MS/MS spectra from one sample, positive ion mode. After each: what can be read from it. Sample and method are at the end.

MsmsSpectrum(spectrumId="S1", pepmass=260.1603, chargeState="1+", peaks=[(242.150,100,"C11H20N3O3+ loss of H2O"),(86.097,63,"C5H12N+"),(197.129,57,"C10H17N2O2+ loss of CH5NO2"),(132.102,46,"C6H14NO2+"),(243.134,45,"C11H19N2O4+ loss of NH3"),(84.045,40,"C4H6NO+"),(83.061,37,"C4H7N2+"),(196.144,14,"C10H18N3O+ loss of CH2O2 + H2O"),(143.118,12,"C7H15N2O+"),(243.154,10),(129.066,10,"C5H9N2O2+"),(101.071,9,"C4H9N2O+"),(84.081,8,"C5H10N+"),(198.132,6),(244.137,6),(129.102,6,"C6H13N2O+"),(225.124,5,"C11H17N2O3+ loss of H2O + NH3"),(120.081,5,"C8H10N+"),(141.066,5,"C6H9N2O2+"),(72.081,4,"C4H10N+"),(260.162,4,"C11H22N3O4+ precursor"),(70.065,3),(214.107,3),(171.113,3),(130.086,3),(133.105,3),(87.100,3),(56.050,3),(147.113,2),(147.077,2),(130.050,2),(201.063,2)])
Interpretation: C11H22N3O4+; most likely C11H21N3O4 as [M+H]+. No structure assigned. Likely class: Carboxylic acids and derivatives. Estimated probability 0.99. RT = 36 s.
Possible structures for C11H21N3O4 [M+H]+ (probability): Gln-Ile, CCC(C)C(NC(=O)C(N)CCC(N)=O)C(=O)O, p=0.10; Gln-Leu, CC(C)CC(NC(=O)C(N)CCC(N)=O)C(=O)O, p=0.06; none of these, p=0.84

MsmsSpectrum(spectrumId="S2", pepmass=194.1402, chargeState="1+", peaks=[(135.092,100,"C8H11N2+ loss of CH5N3"),(194.140,19,"C9H16N5+ precursor"),(89.060,16),(136.095,10),(133.086,4)])
Interpretation: C9H16N5+; most likely C9H15N5 as [M+H]+. No structure assigned. Estimated probability 0.90. RT = 37 s

MsmsSpectrum(spectrumId="S3", pepmass=331.2000, chargeState="1+", peaks=[(86.097,100,"C5H12N+"),(72.081,32,"C4H10N+"),(185.165,27,"C10H21N2O+"),(84.081,22,"C5H10N+"),(213.124,21,"C10H17N2O3+"),(167.118,19,"C9H15N2O+"),(215.140,16,"C10H19N2O3+"),(201.087,15,"C8H13N2O4+"),(149.060,12,"C9H9O2+"),(243.134,12,"C11H19N2O4+ loss of C3H8N2O"),(172.097,11,"C8H14NO3+"),(157.134,11,"C8H17N2O+"),(129.102,11,"C6H13N2O+"),(70.065,10,"C4H8N+"),(90.055,10,"C3H8NO2+"),(162.113,10,"C7H16NO3+"),(213.160,8,"C11H21N2O2+"),(116.070,7,"C5H10NO2+"),(197.128,6,"C10H17N2O2+"),(102.055,3),(101.060,3),(84.045,3),(175.108,3),(130.086,3),(136.076,3),(147.076,3),(185.129,3),(82.065,3),(87.100,2),(114.103,2),(147.113,2),(94.065,2),(242.151,2),(173.130,2)])
Interpretation: C14H27N4O5+; most likely C14H26N4O5 as [M+H]+. No structure assigned. Estimated probability 0.96. RT = 41 s

MsmsSpectrum(spectrumId="S4", pepmass=317.1826, chargeState="1+", peaks=[(86.097,100,"C5H12N+"),(200.139,33,"C9H18N3O2+"),(72.081,32,"C4H10N+"),(100.076,25,"C5H10NO+"),(70.065,24,"C4H8N+"),(185.165,19,"C10H21N2O+"),(143.118,17,"C7H15N2O+"),(84.081,15,"C5H10N+"),(228.135,11,"C10H18N3O3+ loss of C3H7NO2"),(116.071,10,"C5H10NO2+"),(129.102,9,"C6H13N2O+"),(183.113,9,"C9H15N2O2+"),(213.160,9,"C11H21N2O2+"),(155.118,8,"C8H15N2O+"),(148.060,8,"C5H10NO4+"),(171.113,7,"C8H15N2O2+"),(215.140,7,"C10H19N2O3+"),(102.055,6,"C4H8NO2+"),(84.045,6,"C4H6NO+"),(173.093,6,"C7H13N2O3+"),(201.087,6,"C8H13N2O4+"),(147.113,6,"C6H15N2O2+"),(130.086,5,"C6H12NO2+"),(197.128,5,"C10H17N2O2+"),(141.103,5,"C7H13N2O+"),(230.187,5,"C11H24N3O2+ loss of C2HNO3"),(201.124,5,"C9H17N2O3+"),(187.107,5,"C8H15N2O3+"),(173.129,4,"C8H17N2O2+"),(130.050,4,"C5H8NO3+"),(90.055,4,"C3H8NO2+"),(155.082,4,"C7H11N2O2+"),(74.060,4,"C3H8NO+"),(229.118,4),(104.053,4),(56.050,4)])
Interpretation: C13H25N4O5+; most likely C13H24N4O5 as [M+H]+. No structure assigned. Estimated probability 0.91. RT = 34 s

MsmsSpectrum(spectrumId="S5", pepmass=203.1400, chargeState="1+", peaks=[(132.102,100,"C6H14NO2+ loss of C3H5NO"),(86.097,85,"C5H12N+"),(72.081,48,"C4H10N+"),(120.081,47,"C8H10N+ loss of CH9NO3"),(156.102,25,"C8H14NO2+ loss of CH5NO"),(129.139,23,"C7H17N2+ loss of C2H2O3"),(84.081,22,"C5H10N+"),(144.102,19,"C7H14NO2+ loss of C2H5NO"),(84.960,17),(139.076,17,"C8H11O2+ loss of CH8N2O"),(112.112,17,"C7H14N+ loss of C2H5NO3"),(147.113,16,"C6H15N2O2+ loss of C3H4O"),(143.118,16,"C7H15N2O+ loss of C2H4O2"),(130.087,16,"C6H12NO2+ loss of C3H7NO"),(186.112,15,"C9H16NO3+ loss of NH3"),(129.102,14,"C6H13N2O+ loss of C3H6O2"),(126.092,13,"C7H12NO+ loss of C2H7NO2"),(112.076,11,"C6H10NO+ loss of C3H9NO2"),(167.071,8),(69.070,8,"C5H9+"),(133.105,7),(56.965,7),(203.140,7,"C9H19N2O3+ precursor"),(156.138,7),(139.982,6),(111.044,6,"C6H7O2+ loss of C3H12N2O"),(162.112,6,"C7H16NO3+ loss of C2H3N"),(168.102,5,"C9H14NO2+ loss of H2O + NH3"),(163.035,4),(148.977,4),(93.070,4,"C7H9+"),(84.045,4,"C4H6NO+"),(126.055,4,"C6H8NO2+ loss of C3H11NO"),(147.032,4),(138.055,4),(87.100,3)])
Interpretation: C9H19N2O3+; most likely C9H18N2O3 as [M+H]+. No structure assigned. Estimated probability 0.93. RT = 48 s.
Possible structures for C9H18N2O3 [M+H]+ (probability): Ala-Ile, CCC(C)C(NC(=O)C(C)N)C(=O)O, p=0.06; 2-(3-aminopropanoylamino)-3-methylpentanoic acid, CCC(C)C(NC(=O)CCN)C(=O)O, p=0.04; none of these, p=0.90

MsmsSpectrum(spectrumId="S6", pepmass=343.2000, chargeState="1+", peaks=[(70.066,100,"C4H8N+"),(86.097,63,"C5H12N+"),(309.144,51),(163.042,49),(229.155,42,"C11H21N2O3+"),(72.081,41,"C4H10N+"),(267.135,40,"C13H19N2O4+ loss of C2H8N2O"),(84.081,35,"C5H10N+"),(155.082,20,"C7H11N2O2+"),(145.032,20),(129.102,20,"C6H13N2O+"),(87.056,17,"C3H7N2O+"),(343.204,13),(178.072,12,"C6H12NO5+"),(61.011,11),(212.104,11,"C9H14N3O3+"),(116.071,10,"C5H10NO2+"),(195.076,9,"C9H11N2O3+"),(75.027,8),(239.060,8),(326.173,7,"C15H24N3O5+ loss of NH3"),(184.109,7),(163.075,7,"C10H11O2+"),(325.187,7,"C15H25N4O4+ loss of H2O"),(308.161,7,"C15H22N3O4+ loss of H2O + NH3"),(133.015,7),(200.139,7,"C9H18N3O2+"),(310.149,6),(148.112,6,"C10H14N+"),(210.805,6),(84.045,6,"C4H6NO+"),(308.351,6),(97.029,6,"C5H5O2+"),(268.139,6),(154.073,5),(60.078,5)])
Interpretation: C15H27N4O5+; most likely C15H26N4O5 as [M+H]+. No structure assigned. Estimated probability 0.99. RT = 84 s

MsmsSpectrum(spectrumId="S7", pepmass=267.1339, chargeState="1+", peaks=[(136.076,100,"C8H10NO+"),(267.134,24,"C13H19N2O4+ precursor"),(167.082,14,"C8H11N2O2+"),(137.079,8),(86.097,5,"C5H12N+"),(120.081,5,"C8H10N+"),(119.049,5,"C8H7O+"),(101.060,4,"C5H9O2+"),(245.035,4),(72.081,4,"C4H10N+"),(84.081,4,"C5H10N+"),(104.071,4),(55.055,4),(70.066,3,"C4H8N+"),(129.102,3,"C6H13N2O+"),(227.023,3),(147.044,3,"C9H7O2+"),(95.086,3),(102.055,2),(168.085,2),(91.054,2,"C7H7+")])
Interpretation: Level 3: related to the [M+H]+ ion of H-Tyr-Ile-OH, CCC(C)C(NC(=O)C(N)Cc1ccc(O)cc1)C(=O)O, with -C2H4 (-28.0313 Da). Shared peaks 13, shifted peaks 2. So [M+H]+ of C13H18N2O4. The link is tentative. RT = 55 s

MsmsSpectrum(spectrumId="S8", pepmass=223.1443, chargeState="1+", peaks=[(223.144,100,"C12H19N2O2+ precursor"),(123.092,79,"C7H11N2+"),(101.060,64,"C5H9O2+"),(55.055,30,"C4H7+"),(83.049,14,"C5H7O+"),(120.081,11,"C8H10N+"),(176.107,10,"C11H14NO+ loss of CH5NO"),(149.024,9),(72.081,8,"C4H10N+"),(124.095,7),(200.973,6),(155.975,6),(86.097,6,"C5H12N+"),(59.050,6,"C3H7O+"),(177.957,5),(84.081,4,"C5H10N+"),(129.102,3),(102.063,3),(70.066,3),(156.982,3),(177.056,3),(165.103,3),(199.996,2),(176.981,2),(165.055,2),(153.139,2),(137.964,2),(175.119,2),(158.096,2),(58.066,2)])
Interpretation: Ion formula C12H19N2O2+; adduct and structure open. Estimated probability 0.97. RT = 43 s

MsmsSpectrum(spectrumId="S9", pepmass=444.2453, chargeState="1+", peaks=[(244.129,100,"C10H18N3O4+"),(70.065,38,"C4H8N+"),(147.076,30,"C5H11N2O3+"),(91.058,23),(359.029,22),(167.056,15),(245.132,11),(173.129,11,"C8H17N2O2+"),(73.047,10),(86.097,8,"C5H12N+"),(227.103,6,"C10H15N2O4+"),(225.043,6),(130.050,3),(84.045,3),(72.081,3),(363.156,2),(129.102,2),(149.045,2)])
Interpretation: C19H34N5O7+; most likely C19H33N5O7 as [M+H]+. No structure assigned. Estimated probability 0.99. RT = 66 s.
Possible structures for C19H33N5O7 [M+H]+ (probability): CCC(C)C(NC(=O)C(N)CO)C(=O)N1CCCC1C(=O)NC(CCC(N)=O)C(=O)O (in silico), p=0.07; CC(C)CC(NC(=O)C(N)CO)C(=O)N1CCCC1C(=O)NC(CCC(N)=O)C(=O)O (in silico), p=0.05; none of these, p=0.88

MsmsSpectrum(spectrumId="S10", pepmass=317.1800, chargeState="1+", peaks=[(86.097,100,"C5H12N+"),(159.077,70,"C6H11N2O3+"),(132.102,49,"C6H14NO2+"),(141.066,40,"C6H9N2O2+"),(187.072,37,"C7H11N2O4+"),(116.071,32,"C5H10NO2+"),(72.081,30,"C4H10N+"),(70.065,23,"C4H8N+"),(84.081,23,"C5H10N+"),(165.018,20,"C8H5O4+"),(129.102,19,"C6H13N2O+"),(143.118,18,"C7H15N2O+"),(183.029,17),(173.129,17,"C8H17N2O2+"),(84.045,14,"C4H6NO+"),(101.071,9,"C4H9N2O+"),(186.087,9,"C7H12N3O3+"),(249.060,8),(299.170,8,"C13H23N4O4+ loss of H2O"),(201.124,7,"C9H17N2O3+"),(189.124,7,"C8H17N2O3+"),(168.077,7,"C7H10N3O2+"),(158.093,6,"C6H12N3O2+"),(107.050,6,"C7H7O+"),(123.044,6,"C7H7O2+"),(102.092,5,"C5H12NO+"),(102.055,5,"C4H8NO2+"),(88.040,5,"C3H6NO2+"),(129.066,5,"C5H9N2O2+"),(157.134,5,"C8H17N2O+"),(57.070,5,"C4H9+"),(139.039,5,"C7H7O3+"),(56.050,5,"C3H6N+"),(195.029,4),(136.076,4),(147.114,4)])
Interpretation: C13H25N4O5+; most likely C13H24N4O5 as [M+H]+. No structure assigned. Estimated probability 0.96. RT = 62 s.
Possible structures for C13H24N4O5 [M+H]+ (probability): Gln-Gly-Leu, CC(C)CC(NC(=O)CNC(=O)C(N)CCC(N)=O)C(=O)O, p=0.05; Gln-Gly-Ile, CCC(C)C(NC(=O)CNC(=O)C(N)CCC(N)=O)C(=O)O, p=0.05; none of these, p=0.90

MsmsSpectrum(spectrumId="S11", pepmass=300.1900, chargeState="1+", peaks=[(70.066,100,"C4H8N+"),(86.097,53,"C5H12N+"),(229.155,46,"C11H21N2O3+ loss of C3H5NO"),(84.081,36,"C5H10N+"),(141.102,30,"C7H13N2O+"),(72.081,29,"C4H10N+"),(116.071,26,"C5H10NO2+"),(169.097,21,"C8H13N2O2+"),(129.102,15,"C6H13N2O+"),(122.072,14),(130.086,7),(201.124,7),(136.062,6),(300.194,6,"C14H26N3O4+ precursor"),(114.066,5),(157.135,5),(230.158,5),(139.040,5),(165.019,5),(95.086,5),(253.198,4),(147.113,4),(130.107,4),(223.809,4),(112.076,4),(55.055,3),(62.913,3)])
Interpretation: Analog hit: diprotin A | CCC(C)C(N)C(=O)N1CCCC1C(=O)NC(C(=O)O)C(C)CC | [M+H]+ | delta -42.0470 | -C3H6. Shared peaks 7, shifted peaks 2. Ion C14H26N3O4+, neutral C14H25N3O4. The formula is firmer than the structure. RT = 72 s

MsmsSpectrum(spectrumId="S12", pepmass=260.1605, chargeState="1+", peaks=[(86.097,100,"C5H12N+"),(132.102,73,"C6H14NO2+"),(189.124,30,"C8H17N2O3+ loss of C3H5NO"),(84.045,18,"C4H6NO+"),(143.118,16,"C7H15N2O+"),(129.066,15),(101.071,10),(198.112,9),(84.081,9,"C5H10N+"),(130.050,8,"C5H8NO3+"),(244.118,8),(260.162,5,"C11H22N3O4+ precursor"),(70.066,4,"C4H8N+"),(57.070,4),(102.055,4,"C4H8NO2+"),(129.102,3,"C6H13N2O+"),(72.081,3,"C4H10N+"),(87.100,3),(147.113,3,"C6H15N2O2+"),(120.081,3,"C8H10N+"),(215.139,3,"C10H19N2O3+ loss of CH3NO"),(171.113,3,"C8H15N2O2+ loss of C3H7NO2"),(190.126,3),(129.086,2),(133.105,2),(136.076,2),(130.086,2,"C6H12NO2+"),(170.117,2),(243.135,2,"C11H19N2O4+ loss of NH3")])
Interpretation: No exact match. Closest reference: Gly-Ile, CCC(C)C(NC(=O)CN)C(=O)O ([M+H]+ 189.1234), shifted by +71.0371 (+C3H5NO). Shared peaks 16, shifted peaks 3. Ion C11H22N3O4+, neutral C11H21N3O4. The scaffold is a hypothesis. RT = 59 s

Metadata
Species: Rattus norvegicus
MS platform: Q Exactive
Study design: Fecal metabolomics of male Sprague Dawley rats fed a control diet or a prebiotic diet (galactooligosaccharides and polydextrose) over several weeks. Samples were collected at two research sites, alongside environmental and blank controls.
Run details: material: feces
Title: ONR RatStudy
